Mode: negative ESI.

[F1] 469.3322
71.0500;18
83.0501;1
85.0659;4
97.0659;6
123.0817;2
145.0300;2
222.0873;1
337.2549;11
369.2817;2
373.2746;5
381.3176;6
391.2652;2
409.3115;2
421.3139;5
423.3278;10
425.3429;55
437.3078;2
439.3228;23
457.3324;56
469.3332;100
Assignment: The ion is C30H45O4-. CE 27.5.
Assigned peaks: 71.0500 C4H7O-; 85.0659 C5H9O-; 97.0659 C6H9O-; 123.0817 C8H11O-; 145.0300 C9H5O2-; 373.2746 C24H37O3-; 423.3278 C29H43O2-; 425.3429 C29H45O2-; 439.3228 C29H43O3-; 469.3332 precursor

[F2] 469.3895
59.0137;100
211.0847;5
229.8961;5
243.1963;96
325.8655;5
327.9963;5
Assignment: The ion is C28H53O5-. CE 27.5.
Assigned peaks: 59.0137 C2H3O2-; 243.1963 C14H27O3-

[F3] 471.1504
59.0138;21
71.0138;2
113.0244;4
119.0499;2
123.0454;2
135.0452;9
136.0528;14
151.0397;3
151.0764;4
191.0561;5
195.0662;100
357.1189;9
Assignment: The ion is C21H27O12-. CE 27.5.
Assigned peaks: 59.0138 C2H3O2-; 113.0244 C5H5O3-; 135.0452 C8H7O2-; 136.0528 C8H8O2-•; 191.0561 C7H11O6-; 195.0662 C10H11O4-; 357.1189 C16H21O9-

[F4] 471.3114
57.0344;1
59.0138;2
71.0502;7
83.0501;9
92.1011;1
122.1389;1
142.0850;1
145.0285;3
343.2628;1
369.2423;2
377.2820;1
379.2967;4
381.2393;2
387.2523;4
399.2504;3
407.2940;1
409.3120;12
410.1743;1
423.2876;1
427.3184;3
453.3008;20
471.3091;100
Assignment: The ion is C29H43O5-. CE 27.5.
Assigned peaks: 57.0344 C3H5O-; 59.0138 C2H3O2-; 71.0502 C4H7O-; 83.0501 C5H7O-; 145.0285 C9H5O2-; 343.2628 C23H35O2-; 369.2423 C24H33O3-; 387.2523 C24H35O4-; 407.2940 C28H39O2-; 409.3120 C28H41O2-; 453.3008 C29H41O4-; 471.3091 precursor

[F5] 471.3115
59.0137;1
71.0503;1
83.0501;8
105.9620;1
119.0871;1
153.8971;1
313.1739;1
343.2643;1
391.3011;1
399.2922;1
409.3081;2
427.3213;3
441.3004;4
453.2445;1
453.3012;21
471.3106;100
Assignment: Ion C29H43O5-, likely [M-H]- of C29H44O5; structure open. CE 27.5.
Assigned peaks: 71.0503 C4H7O-; 83.0501 C5H7O-; 343.2643 C23H35O2-; 391.3011 C28H39O-; 427.3213 C28H43O3-; 441.3004 C28H41O4-; 453.3012 C29H41O4-; 471.3106 precursor

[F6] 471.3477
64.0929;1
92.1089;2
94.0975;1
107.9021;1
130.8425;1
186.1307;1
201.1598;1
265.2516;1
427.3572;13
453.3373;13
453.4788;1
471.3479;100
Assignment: The ion is C30H47O4-. CE 27.5.
Assigned peaks: 427.3572 C29H47O2-; 453.3373 C30H45O3-; 471.3479 precursor

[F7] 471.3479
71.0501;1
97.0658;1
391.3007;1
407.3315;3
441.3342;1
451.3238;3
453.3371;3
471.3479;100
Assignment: The ion is C30H47O4-. Class: Prenol lipids. CE 27.5.
Assigned peaks: 71.0501 C4H7O-; 97.0658 C6H9O-; 391.3007 C28H39O-; 407.3315 C29H43O-; 453.3371 C30H45O3-; 471.3479 precursor

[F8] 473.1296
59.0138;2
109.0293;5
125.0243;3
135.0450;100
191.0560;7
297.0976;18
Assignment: Ion formula probably C20H25O13-. CE 27.5.
Assigned peaks: 109.0293 C6H5O2-; 135.0450 C8H7O2-; 191.0560 C7H11O6-; 297.0976 C14H17O7-

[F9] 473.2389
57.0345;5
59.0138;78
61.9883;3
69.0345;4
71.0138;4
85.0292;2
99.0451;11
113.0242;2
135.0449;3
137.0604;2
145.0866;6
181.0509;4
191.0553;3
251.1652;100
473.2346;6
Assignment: Ion formula probably C23H37O10-. CE 27.5.
Assigned peaks: 57.0345 C3H5O-; 59.0138 C2H3O2-; 71.0138 C3H3O2-; 99.0451 C5H7O2-; 145.0866 C7H13O3-; 181.0509 C9H9O4-; 251.1652 C15H23O3-; 473.2346 precursor

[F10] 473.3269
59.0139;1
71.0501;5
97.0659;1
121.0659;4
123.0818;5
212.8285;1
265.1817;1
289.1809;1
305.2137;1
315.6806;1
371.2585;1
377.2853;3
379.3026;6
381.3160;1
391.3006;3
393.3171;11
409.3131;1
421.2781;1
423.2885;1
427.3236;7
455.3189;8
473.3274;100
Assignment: The ion is C29H45O5-. CE 27.5.
Assigned peaks: 59.0139 C2H3O2-; 71.0501 C4H7O-; 97.0659 C6H9O-; 121.0659 C8H9O-; 123.0818 C8H11O-; 289.1809 C18H25O3-; 371.2585 C24H35O3-; 377.2853 C27H37O-; 381.3160 C27H41O-; 391.3006 C28H39O-; 393.3171 C28H41O-; 423.2885 C28H39O3-; 473.3274 precursor

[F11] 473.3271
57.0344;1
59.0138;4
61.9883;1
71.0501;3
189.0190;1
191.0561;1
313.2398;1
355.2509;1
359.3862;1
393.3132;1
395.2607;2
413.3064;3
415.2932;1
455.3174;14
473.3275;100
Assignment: The ion is C29H45O5-. CE 27.5.
Assigned peaks: 57.0344 C3H5O-; 59.0138 C2H3O2-; 71.0501 C4H7O-; 413.3064 C27H41O3-; 455.3174 C29H43O4-; 473.3275 precursor

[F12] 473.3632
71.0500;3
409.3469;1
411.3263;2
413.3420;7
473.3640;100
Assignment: The ion is C30H49O4-. Class: Prenol lipids. CE 27.5.
Assigned peaks: 71.0500 C4H7O-; 409.3469 C29H45O-; 411.3263 C28H43O2-; 413.3420 C28H45O2-; 473.3640 precursor

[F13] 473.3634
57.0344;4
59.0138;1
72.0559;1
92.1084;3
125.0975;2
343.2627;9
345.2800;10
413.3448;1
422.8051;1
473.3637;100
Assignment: The ion is C30H49O4-. CE 27.5.
Assigned peaks: 57.0344 C3H5O-; 59.0138 C2H3O2-; 125.0975 C8H13O-; 343.2627 C23H35O2-; 345.2800 C23H37O2-; 473.3637 precursor

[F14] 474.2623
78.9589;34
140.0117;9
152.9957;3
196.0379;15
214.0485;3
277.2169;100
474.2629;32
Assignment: LPE 18:3, C23H42NO7P, [M-H]-; lysophosphatidylethanolamine by its class-specific fragments. The chain is known only by its carbons and double bonds. CE 27.5.
Assigned peaks: 78.9589 O3P-; 140.0117 C2H7NO4P-; 196.0379 C5H11NO5P-; 277.2169 C18H29O2-; 474.2629 precursor

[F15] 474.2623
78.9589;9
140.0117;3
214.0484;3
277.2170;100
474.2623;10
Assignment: Fragments are those of a lysophosphatidylethanolamine. Mass fits LPE 18:3, C23H42NO7P, as [M-H]-. CE 27.5.
Assigned peaks: 78.9589 O3P-; 277.2170 C18H29O2-; 474.2623 precursor

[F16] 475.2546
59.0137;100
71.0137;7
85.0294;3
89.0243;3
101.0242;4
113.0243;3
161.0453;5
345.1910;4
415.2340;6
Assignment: The ion is C23H39O10-. CE 27.5.
Assigned peaks: 59.0137 C2H3O2-; 71.0137 C3H3O2-; 101.0242 C4H5O3-; 161.0453 C6H9O5-; 415.2340 C21H35O8-

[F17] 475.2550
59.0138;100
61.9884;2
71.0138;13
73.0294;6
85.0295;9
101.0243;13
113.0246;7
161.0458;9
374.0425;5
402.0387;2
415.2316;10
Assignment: The ion is C23H39O10-. CE 27.5.
Assigned peaks: 59.0138 C2H3O2-; 71.0138 C3H3O2-; 73.0294 C3H5O2-; 85.0295 C4H5O2-; 101.0243 C4H5O3-; 113.0246 C5H5O3-; 161.0458 C6H9O5-

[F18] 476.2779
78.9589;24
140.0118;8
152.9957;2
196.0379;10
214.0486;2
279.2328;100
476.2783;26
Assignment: [M-H]- of LPE 18:2, C23H44NO7P (rule-based lipid annotation). CE 27.5.
Assigned peaks: 78.9589 O3P-; 140.0118 C2H7NO4P-; 196.0379 C5H11NO5P-; 279.2328 C18H31O2-; 476.2783 precursor

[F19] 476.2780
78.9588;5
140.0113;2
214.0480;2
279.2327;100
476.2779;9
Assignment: Lipid: LPE 18:2 (C23H44NO7P, [M-H]-). CE 27.5.
Assigned peaks: 78.9588 O3P-; 279.2327 C18H31O2-; 476.2779 precursor

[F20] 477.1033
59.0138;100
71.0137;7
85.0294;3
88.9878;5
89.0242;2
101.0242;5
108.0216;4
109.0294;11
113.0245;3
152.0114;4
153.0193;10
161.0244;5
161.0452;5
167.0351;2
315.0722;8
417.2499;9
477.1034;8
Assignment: Ion formula probably C22H21O12-. CE 27.5.
Assigned peaks: 59.0138 C2H3O2-; 71.0137 C3H3O2-; 88.9878 C2HO4-; 101.0242 C4H5O3-; 109.0294 C6H5O2-; 153.0193 C7H5O4-; 161.0244 C9H5O3-; 161.0452 C6H9O5-; 315.0722 C13H15O9-; 477.1034 precursor

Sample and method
Species named by the depositors: Nerium oleander
Instrument: Q Exactive
Study: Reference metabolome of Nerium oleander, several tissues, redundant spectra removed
